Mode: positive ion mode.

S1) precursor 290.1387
vs [> 50 %]: 290.138 [C16H20NO4+ precursor],168.102 [C9H14NO2+]
s [15–50 %]: 105.033 [C7H5O+ benzoyl],82.065 [C5H8N+]
m [4–15 %]: 150.091 [C9H12NO+],124.112 [C8H14N+],122.096 [C8H12N+],119.049 [C8H7O+],93.070 [C7H9+],91.054 [C7H7+]
w [≤ 4 %]: 272.127 [C16H18NO3+],132.081 [C9H10N+],108.081 [C7H10N+],100.076 [C5H10NO+],96.081 [C6H10N+],95.049,94.065 [C6H8N+],83.073,77.039 [C6H5+ phenyl],68.049 [C4H6N+],67.054 [C5H7+],53.039
Result: Neutral formula C16H19NO4 ([M+H]+); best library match Benzoylecgonine, SMILES O=C(O)C1C(OC(=O)c2ccccc2)CC2CCC1N2C. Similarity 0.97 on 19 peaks. It comes off at 3.9 min.

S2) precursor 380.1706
vs [> 50 %]: 380.170 [C19H26NO7+ precursor],195.065 [C10H11O4+],168.102 [C9H14NO2+]
m [4–15 %]: 152.047,139.075 [C8H11O2+],119.049 [C8H7O+],91.054 [C7H7+],82.065 [C5H8N+]
w [≤ 4 %]: 187.143,185.081,167.070,150.091,124.112,124.052,122.097,122.036,109.065,108.081,96.057,93.070,86.096,83.073,81.070,81.034,79.054,67.054,53.039
Result: Ion C19H26NO7+, likely [M+H]+ of C19H25NO7; structure open. Class: Benzene and substituted derivatives. It comes off at 4.1 min.
Ranked candidates for C19H25NO7 [M+H]+: COc1cc(C(=O)OC2(C(=O)O)CC3CCC(C2)N3C)cc(OC)c1OC: 0.25; COc1cc(C(=O)OC2CC3CCC(C2C(=O)O)N3C)cc(OC)c1OC (in silico): 0.13; other: 0.62

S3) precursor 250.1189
vs [> 50 %]: 93.057 [C6H7N+•]
s [15–50 %]: 208.108 [C10H14N3O2+],165.102 [C9H13N2O+],123.092 [C7H11N2+],92.050 [C6H6N+],58.029 [C2H4NO+]
m [4–15 %]: 149.071 [C8H9N2O+],120.044 [C7H6NO+],108.068,94.065 [C6H8N+],74.060 [C3H8NO+]
w [≤ 4 %]: 190.098,178.073,177.066,147.092,122.084,106.065,105.044,104.049,95.049,65.039,56.050
Result: Composition C12H16N3O3+; not identified further. It comes off at 4.2 min.

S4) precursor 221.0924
vs [> 50 %]: 56.050 [C3H6N+]
s [15–50 %]: 221.092 [C11H13N2O3+ precursor],121.076 [C7H9N2+],102.055 [C4H8NO2+],94.065 [C6H8N+],93.057 [C6H7N+•],92.049 [C6H6N+]
m [4–15 %]: 203.081 [C11H11N2O2+],185.071 [C11H9N2O+],161.071 [C9H9N2O+],147.092 [C9H11N2+],120.044 [C7H6NO+],90.037,74.060 [C3H8NO+],65.039 [C5H5+]
w [≤ 4 %]: 175.087,164.053,157.052,146.061,133.076,132.044,119.060,104.050,101.023,95.049,83.013,58.029,55.018
Result: Composition C11H13N2O3+; not identified further. It comes off at 4.1 min.

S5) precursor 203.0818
vs [> 50 %]: 203.081 [C11H11N2O2+ precursor],161.071 [C9H9N2O+]
s [15–50 %]: 185.071 [C11H9N2O+],157.052 [C10H7NO+•],56.050 [C3H6N+]
m [4–15 %]: 174.055 [C10H8NO2+],146.060 [C9H8NO+],133.076 [C8H9N2+],132.045 [C8H6NO+],130.066 [C9H8N+]
w [≤ 4 %]: 175.087,175.063,174.041,160.040,158.059,157.075,134.060,129.057,128.049 [C9H6N+],120.045,118.040,92.050,84.068,83.060 [C4H7N2+]
Result: Composition C11H11N2O2+; not identified further. It comes off at 4.1 min.

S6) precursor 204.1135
vs [> 50 %]: 56.050 [C3H6N+]
s [15–50 %]: 204.113 [C11H14N3O+ precursor]
m [4–15 %]: 187.086 [C11H11N2O+],159.092 [C10H11N2+],146.060 [C9H8NO+],94.065 [C6H8N+],85.076 [C4H9N2+],83.060 [C4H7N2+]
w [≤ 4 %]: 189.090,173.071 [C10H9N2O+],158.060 [C10H8NO+],145.076 [C9H9N2+],130.065 [C9H8N+],111.055 [C5H7N2O+],104.050 [C7H6N+],68.049 [C4H6N+],58.065 [C3H8N+]
Result: [M+H]+, C11H13N3O, Cc1c(N)c(=O)n(-c2ccccc2)n1C, 4-Aminoantipyrine [level 2]. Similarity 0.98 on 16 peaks. It comes off at 3.8 min.

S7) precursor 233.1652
vs [> 50 %]: 233.165 [C14H21N2O+ precursor],84.081 [C5H10N+ tetrahydropyridinium (piperidine type)]
m [4–15 %]: 177.139 [C11H17N2+],150.091 [C9H12NO+],56.050 [C3H6N+],55.055 [C4H7+]
w [≤ 4 %]: 140.143,94.065 [C6H8N+],67.054 [C5H7+],57.034 [C3H5O+]
Result: [M+H]+ of C14H20N2O; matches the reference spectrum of c1(N(C(=O)CC)C2CCNCC2)ccccc1. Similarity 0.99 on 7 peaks. It comes off at 3.9 min.

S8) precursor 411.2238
vs [> 50 %]: 187.108 [C8H15N2O3+],70.065 [C4H8N+]
m [4–15 %]: 197.129 [C10H17N2O2+],116.071 [C5H10NO2+],86.096 [C5H12N+],84.044 [C4H6NO+]
w [≤ 4 %]: 411.223 [C19H31N4O6+ precursor],322.174
Result: Ion C19H31N4O6+, likely [M+H]+ of C19H30N4O6; structure open. It comes off at 4.0 min.

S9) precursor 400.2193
vs [> 50 %]: 132.102 [C6H14NO2+],86.096 [C5H12N+],70.065 [C4H8N+]
s [15–50 %]: 383.192 [C17H27N4O6+],269.124 [C11H17N4O4+],115.087 [C5H11N2O+],114.055 [C5H8NO2+],113.071 [C5H9N2O+],84.044 [C4H6NO+]
m [4–15 %]: 365.182 [C17H25N4O5+],337.188 [C16H25N4O4+],252.098 [C11H14N3O4+],226.118 [C10H16N3O3+],208.108 [C10H14N3O2+],120.081 [C8H10N+],111.055 [C5H7N2O+],84.081 [C5H10N+]
w [≤ 4 %]: 272.161,224.104,216.142,215.140,191.119,183.822,130.087,116.035,108.084,72.081
Result: Ion C17H30N5O6+, likely [M+H]+ of C17H29N5O6; structure open. It comes off at 3.7 min.
Ranked candidates for C17H29N5O6 [M+H]+: CC(C)CC(NC(=O)C(CCCNC(N)=O)NC(=O)C1CCC(=O)N1)C(=O)O (in silico): 0.09; CCC(C)C(NC(=O)C(CCCNC(N)=O)NC(=O)C1CCC(=O)N1)C(=O)O (in silico): 0.07; other: 0.84

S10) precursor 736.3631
vs [> 50 %]: 86.096 [C5H12N+],70.065 [C4H8N+]
s [15–50 %]: 736.363 [C32H50N9O11+ precursor],719.337 [C32H47N8O11+],693.356 [C31H49N8O10+],554.256 [C23H36N7O9+],528.276 [C22H38N7O8+],414.199,172.072 [C6H10N3O3+],120.081 [C8H10N+],115.087 [C5H11N2O+],113.071 [C5H9N2O+],87.055 [C3H7N2O+],84.044 [C4H6NO+]
m [4–15 %]: 571.281,323.171,306.145,285.156,244.093 [C9H14N3O5+],226.118 [C10H16N3O3+],226.083,216.098 [C8H14N3O4+],171.112 [C8H15N2O2+],166.086 [C9H12NO2+],155.045 [C6H7N2O3+],127.050 [C5H7N2O2+],102.055 [C4H8NO2+],69.070 [C5H9+]
Result: Ion C32H50N9O11+, likely [M+H]+ of C32H49N9O11; structure open. It comes off at 3.7 min.

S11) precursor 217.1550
vs [> 50 %]: 146.118 [C7H16NO2+],86.096 [C5H12N+]
m [4–15 %]: 217.155 [C10H21N2O3+ precursor],157.134 [C8H17N2O+]
w [≤ 4 %]: 185.128,141.066,72.081,56.050
Result: Ion C10H21N2O3+, likely [M+H]+ of C10H20N2O3; structure open. Class: Carboxylic acids and derivatives. It comes off at 3.7 min.

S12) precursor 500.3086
vs [> 50 %]: 187.108 [C8H15N2O3+],70.065 [C4H8N+]
s [15–50 %]: 288.156 [C12H22N3O5+],185.165 [C10H21N2O+],86.096 [C5H12N+],72.081 [C4H10N+]
m [4–15 %]: 482.295,314.207 [C15H28N3O4+],270.144,213.159 [C11H21N2O2+],181.097 [C9H13N2O2+],171.112 [C8H15N2O2+],153.102 [C8H13N2O+],110.071 [C5H8N3+],84.044 [C4H6NO+],74.060 [C3H8NO+]
w [≤ 4 %]: 215.139,199.107,155.081,130.050,129.102,129.066,127.087,125.071,88.040,84.081,56.050,55.054
Result: Ion C23H42N5O7+, likely [M+H]+ of C23H41N5O7; structure open. It comes off at 3.6 min.
Ranked candidates for C23H41N5O7 [M+H]+: CC(C)CC(N)C(=O)NC(C(=O)NC(C(=O)N1CCCC1C(=O)NC(C)C(=O)O)C(C)O)C(C)C (in silico): 0.07; CC(C)CC(NC(=O)C(N)C(C)C)C(=O)NC(C(=O)N1CCCC1C(=O)NC(C)C(=O)O)C(C)O (in silico): 0.04; other: 0.89

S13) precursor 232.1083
vs [> 50 %]: 232.108 [C12H14N3O2+ precursor],214.097 [C12H12N3O+],104.049 [C7H6N+],83.060 [C4H7N2+],56.050 [C3H6N+]
s [15–50 %]: 204.113 [C11H14N3O+]
m [4–15 %]: 187.087 [C11H11N2O+],173.071 [C10H9N2O+],159.092 [C10H11N2+],146.060 [C9H8NO+],105.045 [C6H5N2+],95.049,94.065 [C6H8N+],85.076 [C4H9N2+]
w [≤ 4 %]: 199.074,189.090,171.091,158.060 [C10H8NO+],145.076 [C9H9N2+],132.081,130.065 [C9H8N+],118.065 [C8H8N+],111.055 [C5H7N2O+],86.096,77.038 [C6H5+ phenyl],68.050 [C4H6N+],58.065 [C3H8N+],53.039
Result: [M+H]+, C12H13N3O2, c1ccccc1-n1c(=O)c(NC=O)c(C)n1C, 4-Formylaminoantipyrine [level 2] Isomers are not excluded. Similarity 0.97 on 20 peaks. It comes off at 3.6 min.

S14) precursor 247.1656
vs [> 50 %]: 146.118 [C7H16NO2+],86.096 [C5H12N+],74.060 [C3H8NO+]
s [15–50 %]: 247.165 [C11H23N2O4+ precursor],187.144 [C9H19N2O2+],56.050 [C3H6N+]
m [4–15 %]: 229.154 [C11H21N2O3+],219.132,215.139 [C10H19N2O3+],87.100,84.044 [C4H6NO+],58.065 [C3H8N+]
w [≤ 4 %]: 169.134 [C9H17N2O+],126.127 [C8H16N+],101.071 [C4H9N2O+],87.095,75.912,57.053,57.034 [C3H5O+]
Result: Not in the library, but it fragments like Thr-Ile (CCC(C)C(NC(=O)C(N)C(C)O)C(=O)O) offset by +14.0157 = +CH2. 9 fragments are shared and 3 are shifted. Formula C11H22N2O4, [M+H]+. Likely change: one more CH2 (methylated form or homolog). Treat the relationship as a lead only. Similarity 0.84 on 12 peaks. It comes off at 3.8 min.

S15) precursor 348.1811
vs [> 50 %]: 348.180 [C19H26NO5+ precursor],182.118 [C10H16NO2+],120.081 [C8H10N+]
s [15–50 %]: 166.086 [C9H12NO2+],82.065 [C5H8N+]
m [4–15 %]: 200.128 [C10H18NO3+],183.076,155.081,150.091 [C9H12NO+],122.096 [C8H12N+],119.050 [C8H7O+],108.081 [C7H10N+],107.049 [C7H7O+],103.054 [C8H7+],91.054 [C7H7+],84.044 [C4H6NO+],79.054 [C6H7+]
w [≤ 4 %]: 330.172,237.123,168.102,131.049,110.060,105.070,93.070,93.033,83.073,70.065,68.049
Result: Composition C19H26NO5+; not identified further. It comes off at 4.0 min.

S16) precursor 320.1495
vs [> 50 %]: 320.149 [C17H22NO5+ precursor],198.112 [C10H16NO3+]
s [15–50 %]: 105.033 [C7H5O+],98.060 [C5H8NO+]
m [4–15 %]: 148.076 [C9H10NO+],135.044 [C8H7O2+],120.081 [C8H10N+],107.049 [C7H7O+],79.054 [C6H7+],73.052,70.065 [C4H8N+],58.065 [C3H8N+]
w [≤ 4 %]: 306.180,180.102 [C10H14NO2+],154.086,124.075,109.028,95.049,86.096,81.034 [C5H5O+]
Result: Ion C17H22NO5+, likely [M+H]+ of C17H21NO5; structure open. It comes off at 4.1 min.
Ranked candidates for C17H21NO5 [M+H]+: (-)Cocaine, COC(=O)C1C(O)CC2CC(C1OC(=O)c1ccccc1)N2C: 0.07; COC(=O)C1C(OC(=O)c2ccccc2)CC2CC(O)C1N2C (in silico): 0.07; COC(=O)C1C2CCC(CC1(O)OC(=O)c1ccccc1)N2C: 0.05; COC(=O)C1C(OC(=O)c2ccccc2)C(O)C2CCC1N2C: 0.04; COC(=O)C1C(OC(=O)c2ccccc2)CC2C(O)CC1N2C (in silico): 0.04; other: 0.73

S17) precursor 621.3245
vs [> 50 %]: 120.081 [C8H10N+],86.096 [C5H12N+]
s [15–50 %]: 233.165 [C14H21N2O+],84.044 [C4H6NO+],72.081 [C4H10N+],70.065 [C4H8N+]
m [4–15 %]: 505.228 [C24H33N4O8+],390.202 [C20H28N3O5+],373.206,361.170,280.130,261.160 [C15H21N2O2+],232.129 [C9H18N3O4+],226.082 [C9H12N3O4+],198.076 [C9H12NO4+],185.092 [C8H13N2O3+],152.071 [C8H10NO2+],129.102 [C6H13N2O+],115.086 [C5H11N2O+],102.055 [C4H8NO2+],88.039 [C3H6NO2+],84.081 [C5H10N+],74.060 [C3H8NO+]
w [≤ 4 %]: 343.160,260.124,215.139,215.104,181.061
Result: Ion C29H45N6O9+, likely [M+H]+ of C29H44N6O9; structure open. It comes off at 4.0 min.
Ranked candidates for C29H44N6O9 [M+H]+: CC(C)CC(NC(=O)C(N)Cc1ccccc1)C(=O)NC(CCC(=O)O)C(=O)NC(CC(N)=O)C(=O)NC(C(=O)O)C(C)C (in silico): 0.17; other: 0.83

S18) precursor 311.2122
vs [> 50 %]: 311.211 [C20H27N2O+ precursor],188.143 [C13H18N+],105.070 [C8H9+]
m [4–15 %]: 134.096 [C9H12N+]
w [≤ 4 %]: 176.107,150.091,146.097,117.070,103.054,84.081,79.054
Result: Composition C20H27N2O+; not identified further. Class: Piperidines. It comes off at 4.1 min.

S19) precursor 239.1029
vs [> 50 %]: 221.092 [C11H13N2O3+],121.076 [C7H9N2+],102.055 [C4H8NO2+],93.057 [C6H7N+•],92.049 [C6H6N+],56.050 [C3H6N+]
s [15–50 %]: 203.082 [C11H11N2O2+],94.065 [C6H8N+],74.060 [C3H8NO+]
m [4–15 %]: 185.071 [C11H9N2O+],179.081 [C9H11N2O2+],161.071 [C9H9N2O+],120.044 [C7H6NO+],119.036,104.049 [C7H6N+],101.023 [C4H5O3+],89.060 [C4H9O2+],65.039 [C5H5+],58.029 [C2H4NO+],55.018 [C3H3O+]
w [≤ 4 %]: 178.074,175.086,174.055,147.092,146.060,133.086,133.077,105.044
Result: Ion C11H15N2O4+, likely [M+H]+ of C11H14N2O4; structure open. It comes off at 4.1 min.
Ranked candidates for C11H14N2O4 [M+H]+: 2-(hydroxymethyl)-5-(phenylhydrazinylidene)oxolane-3,4-diol, OCC1OC(=NNc2ccccc2)C(O)C1O: 0.09; O=C1C(O)C(O)C(O)CNN1c1ccccc1 (in silico): 0.04; O=C(CO)C(O)C(O)C=NNc1ccccc1 (in silico): 0.03; other: 0.84

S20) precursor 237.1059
vs [> 50 %]: 237.105 [C12H17N2OS+ precursor],177.102 [C10H13N2O+],120.081 [C8H10N+]
s [15–50 %]: 61.011 [C2H5S+]
m [4–15 %]: 135.026 [C8H7S+],119.073
w [≤ 4 %]: 209.074,163.057,162.079,160.076 [C10H10NO+],146.060,145.076 [C9H9N2+],145.052,134.096 [C9H12N+],128.050,118.065,117.070,103.054 [C8H7+],93.070,91.054,58.029 [C2H4NO+]
Result: Ion C12H17N2OS+, likely [M+H]+ of C12H16N2OS; structure open. It comes off at 4.0 min.
Ranked candidates for C12H16N2OS [M+H]+: COC1=NC(c2ccccc2)CN1CCS (in silico): 0.10; other: 0.90

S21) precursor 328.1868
vs [> 50 %]: 118.086 [C5H12NO2+],72.081 [C4H10N+]
s [15–50 %]: 183.113 [C9H15N2O2+],84.044 [C4H6NO+]
m [4–15 %]: 211.108 [C10H15N2O3+],138.091 [C8H12NO+],55.055 [C4H7+]
w [≤ 4 %]: 155.118,99.044,86.096,70.065
Result: Ion C15H26N3O5+, likely [M+H]+ of C15H25N3O5; structure open. It comes off at 3.8 min.
Ranked candidates: CC(C)C(NC(=O)C(NC(=O)C1CCC(=O)N1)C(C)C)C(=O)O as [M+H]+ (in silico): 0.19; Glu-Val-Val, CC(C)C(NC(=O)C(NC(=O)C(N)CCC(=O)O)C(C)C)C(=O)O as [M+H-H2O]+: 0.11; other: 0.70

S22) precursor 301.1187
vs [> 50 %]: 259.108 [C14H15N2O3+],124.039 [C6H6NO2+]
s [15–50 %]: 283.108 [C16H15N2O3+],108.044 [C6H6NO+],96.044 [C5H6NO+]
m [4–15 %]: 301.118 [C16H17N2O4+ precursor],200.070 [C12H10NO2+],166.050 [C8H8NO3+],136.076 [C8H10NO+],109.052,94.065 [C6H8N+],93.057 [C6H7N+•],86.096
w [≤ 4 %]: 220.988,152.071,97.073,66.901,51.076
Result: Ion C16H17N2O4+, likely [M+H]+ of C16H16N2O4; structure open. It comes off at 4.0 min.
Ranked candidates for C16H16N2O4 [M+H]+: N-[4-(5-acetamido-2-hydroxyphenoxy)phenyl]acetamide, CC(=O)Nc1ccc(Oc2cc(NC(C)=O)ccc2O)cc1: 0.17; N-[4-(4-acetamido-2-hydroxyphenoxy)phenyl]acetamide, CC(=O)Nc1ccc(Oc2ccc(NC(C)=O)cc2O)cc1: 0.13; CC(=O)Nc1ccc(Oc2ccc(NC(C)=O)c(O)c2)cc1 (in silico): 0.03; other: 0.67

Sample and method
Organism: Homo sapiens
MS platform: Q Exactive
Clinical group: cystic fibrosis
Treatment: after Trikafta
Study: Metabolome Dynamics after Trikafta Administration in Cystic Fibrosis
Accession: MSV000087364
